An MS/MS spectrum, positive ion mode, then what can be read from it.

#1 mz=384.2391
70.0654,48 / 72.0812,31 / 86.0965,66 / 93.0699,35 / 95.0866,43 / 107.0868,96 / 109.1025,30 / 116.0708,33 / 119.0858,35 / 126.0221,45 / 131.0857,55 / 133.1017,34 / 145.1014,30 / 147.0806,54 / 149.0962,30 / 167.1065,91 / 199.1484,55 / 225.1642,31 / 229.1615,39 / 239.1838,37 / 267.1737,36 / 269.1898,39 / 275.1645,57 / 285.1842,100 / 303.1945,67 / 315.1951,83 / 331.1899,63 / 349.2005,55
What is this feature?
Composition C20H34NO6+; not identified further. Observed at 190 s.
Peak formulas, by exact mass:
- 349.2005 C20H29O5+ loss of H2O + NH3
- 331.1899 C20H27O4+ loss of 2 H2O + NH3
- 303.1945 C19H27O3+ loss of CH7NO3
- 285.1842 C19H25O2+ loss of CH9NO4
- 275.1645 C17H23O3+ loss of C3H11NO3
- 269.1898 C19H25O+ loss of CH9NO5
- 267.1737 C19H23O+ loss of CH11NO5
- 225.1642 C17H21+ loss of C3H13NO6
- 199.1484 C15H19+ loss of C5H15NO6
- 167.1065 C10H15O2+
- 149.0962 C10H13O+
- 147.0806 C10H11O+
- 145.1014 C11H13+
- 133.1017 C10H13+
- 131.0857 C10H11+
- 119.0858 C9H11+
- 95.0866 C7H11+
- 93.0699 C7H9+

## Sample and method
Organism or sample type: Mus musculus
Instrument: Q-Exactive
Preparation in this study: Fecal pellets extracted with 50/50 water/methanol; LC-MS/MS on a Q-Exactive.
Material: feces
Treatment: intermittent hypoxia (IHH)
Dose: 8 weeks
Medium: high-fat diet
Time: collection 13
Latitude and longitude as deposited: 32.84 N, 117.26 W
Extract: 50/50 water/methanol
Genotype: LDLR knockout
Cage: 1
Setting: In chamber
Title: Mouse Fecal Metabolites
Keywords: Mouse, Fecal, Feces
